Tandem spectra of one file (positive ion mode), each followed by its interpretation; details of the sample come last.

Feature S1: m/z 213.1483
strong [> 25 %]:
109.101 [C8H13+], 121.101 [C9H13+ loss of C3H8O3], 135.117 [C10H15+ loss of C2H6O3], 137.096 [C9H13O+ loss of C3H8O2], 149.132 [C11H17+ loss of CH2O2 + H2O], 159.117 [C12H15+ loss of 3 H2O], 177.127 [C12H17O+ loss of 2 H2O], 195.138 [C12H19O2+ loss of H2O]
weak [≤ 25 %]:
79.055 [C6H7+], 81.070 [C6H9+], 83.086, 85.065 [C5H9O+], 91.055 [C7H7+], 93.070 [C7H9+], 95.086 [C7H11+], 97.065 [C6H9O+], 99.044 [C5H7O2+], 105.070, 107.086 [C8H11+], 111.081 [C7H11O+], 119.086 [C9H11+ loss of C3H10O3], 131.085, 133.101 [C10H13+ loss of C2H8O3], 139.075 [C8H11O2+ loss of C4H10O], 153.127 [C10H17O+ loss of C2H4O2], 167.143 [C11H19O+ loss of CH2O2], 213.147 [precursor]
What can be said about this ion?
Likely formula C12H20O3 ([M+H]+, ion C12H21O3+). Retention time: 401 s.
Possible structures (probability): Dodecanedioic acid, O=C(O)CCCCCCCCCCC(=O)O as [M+H-H2O]+ (0.17) | oxacyclotridecane-2,9-dione, O=C1CCCCCCC(=O)OCCCC1 as [M+H]+ (0.05) | none of these (0.78)

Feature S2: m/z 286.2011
strong [> 25 %]:
123.081 [C8H11O+], 226.180 [C13H24NO2+ loss of C2H4O2], 286.200 [precursor]
weak [≤ 25 %]:
81.072, 95.087, 107.087, 109.103, 119.086 [C9H11+], 121.101 [C9H13+], 133.101 [C10H13+], 135.081 [C9H11O+], 139.075 [C8H11O2+], 147.117 [C11H15+], 163.112, 166.159 [C11H20N+], 173.132 [C13H17+], 179.107, 191.107 [C12H15O2+ loss of C3H13NO2], 193.123 [C12H17O2+ loss of C3H11NO2], 197.132 [C15H17+ loss of H11NO4], 205.122 [C13H17O2+ loss of C2H11NO2], 211.096, 215.143 [C15H19O+ loss of H9NO3], 233.154 [C15H21O2+ loss of 2 H2O + NH3], 241.143 [C13H21O4+ loss of C2H7N], 251.127, 251.164 [C15H23O3+ loss of H2O + NH3], 269.137
What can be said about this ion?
Composition C15H28NO4+; not identified further. Retention time: 401 s.

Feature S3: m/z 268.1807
strong [> 25 %]:
268.181 [precursor]
weak [≤ 25 %]:
94.065, 107.073, 120.081 [C8H10N+], 122.097 [C8H12N+], 130.065 [C9H8N+], 132.068, 147.092 [C9H11N2+], 173.096, 187.111, 215.106, 233.117, 251.128, 251.153
Best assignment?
Likely formula C17H21N3 ([M+H]+, ion C17H22N3+). Likely class: Benzene and substituted derivatives. Retention time: 402 s.

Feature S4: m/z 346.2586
strong [> 25 %]:
76.040 [C2H6NO2+], 95.086 [C7H11+], 310.237 [C18H32NO3+ loss of 2 H2O]
weak [≤ 25 %]:
79.055 [C6H7+], 81.070 [C6H9+], 83.086 [C6H11+], 91.055, 93.070 [C7H9+], 97.065, 97.102 [C7H13+], 105.070, 107.086 [C8H11+], 109.101 [C8H13+], 119.086 [C9H11+], 121.101 [C9H13+], 123.117 [C9H15+], 133.101 [C10H13+], 135.117 [C10H15+], 137.132 [C10H17+], 147.117 [C11H15+], 149.133, 151.148, 161.132 [C12H17+], 175.148, 217.195 [C16H25+], 235.206 [C16H27O+], 264.232 [C17H30NO+ loss of CH6O4], 328.248 [C18H34NO4+ loss of H2O]
Annotation?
Likely formula C18H35NO5 ([M+H]+, ion C18H36NO5+). Likely class: Carboxylic acids and derivatives. Retention time: 402 s.

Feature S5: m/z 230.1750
strong [> 25 %]:
121.101 [C9H13+], 137.096 [C9H13O+ loss of C3H11NO2], 149.132 [C11H17+ loss of CH7NO3], 177.127 [C12H17O+ loss of 2 H2O + NH3], 195.138 [C12H19O2+ loss of H2O + NH3]
weak [≤ 25 %]:
83.086, 85.065, 93.070, 95.086, 107.086 [C8H11+], 109.101 [C8H13+], 111.081 [C7H11O+], 119.086 [C9H11+], 135.117 [C10H15+ loss of C2H9NO3], 153.127 [C10H17O+ loss of C2H7NO2], 155.107, 159.117 [C12H15+ loss of H9NO3], 167.143, 213.148 [C12H21O3+ loss of NH3]
What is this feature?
Likely formula C12H20O3 ([M+NH4]+, ion C12H24NO3+). Likely class: Lactones. Retention time: 403 s.

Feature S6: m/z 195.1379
strong [> 25 %]:
121.101 [C9H13+ loss of C3H6O2], 137.096 [C9H13O+ loss of C3H6O], 177.127 [C12H17O+ loss of H2O], 195.138 [precursor]
weak [≤ 25 %]:
79.055, 81.070, 83.086, 85.065 [C5H9O+], 91.055, 93.070 [C7H9+], 95.086 [C7H11+], 105.070, 107.086 [C8H11+ loss of C4H8O2], 109.102 [C8H13+ loss of C4H6O2], 111.081 [C7H11O+ loss of C5H8O], 119.086 [C9H11+ loss of C3H8O2], 125.036, 135.080, 135.117 [C10H15+ loss of C2H4O2], 139.052, 149.133 [C11H17+ loss of CH2O2], 153.127, 159.117 [C12H15+ loss of 2 H2O], 171.047
Identity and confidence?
Composition C12H19O2+; not identified further. Retention time: 406 s.

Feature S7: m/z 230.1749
strong [> 25 %]:
121.101 [C9H13+], 137.096 [C9H13O+ loss of C3H11NO2], 177.127 [C12H17O+ loss of 2 H2O + NH3], 195.138 [C12H19O2+ loss of H2O + NH3]
weak [≤ 25 %]:
83.086, 85.065, 93.070, 95.086, 107.086 [C8H11+], 109.101 [C8H13+], 111.081 [C7H11O+], 119.086 [C9H11+], 135.117 [C10H15+ loss of C2H9NO3], 149.133 [C11H17+ loss of CH7NO3], 153.128, 155.107, 159.117 [C12H15+ loss of H9NO3], 167.143, 213.149 [C12H21O3+ loss of NH3]
Annotation?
Likely formula C12H20O3 ([M+NH4]+, ion C12H24NO3+). Likely class: Lactones. Retention time: 409 s.

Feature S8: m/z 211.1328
strong [> 25 %]:
147.117 [C11H15+ loss of CH2O2 + H2O], 151.112 [C10H15O+ loss of C2H4O2]
weak [≤ 25 %]:
81.070, 95.086, 97.065, 105.070, 107.086 [C8H11+], 109.065, 109.101 [C8H13+], 113.060, 115.076, 119.086 [C9H11+ loss of C3H8O3], 121.101 [C9H13+ loss of C3H6O3], 123.081 [C8H11O+ loss of C4H8O2], 123.117 [C9H15+ loss of C3H4O3], 133.101 [C10H13+ loss of C2H6O3], 149.132, 157.101, 165.127 [C11H17O+ loss of CH2O2], 175.112 [C12H15O+ loss of 2 H2O], 193.122 [C12H17O2+ loss of H2O], 211.133 [precursor]
Identity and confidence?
Likely formula C12H18O3 ([M+H]+, ion C12H19O3+). Retention time: 410 s.
Possible structures for C12H18O3 [M+H]+ (probability): Jasmonic acid, CCC=CCC1C(=O)CCC1CC(=O)O (0.21) | CCCc1oc(CCC(=O)O)c(C)c1C (in silico) (0.09) | none of these (0.70)

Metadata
Source given for the study: environmental samples
Mass spectrometer: Q Exactive
Study design: Dissolved organic matter was collected from seawater at reef and nearshore sites around Aruba to profile its chemistry by untargeted mass spectrometry. Reef and nearshore site types are compared, with extraction and analysis blanks included.
This injection: material: seawater dissolved organic matter; depth (m): 10; setting: nearshore; extract: solid phase extraction (PPL), methanol elution; method: C18 reverse phase, Q Exactive
Title: DOM samples from Aruba 2019
MassIVE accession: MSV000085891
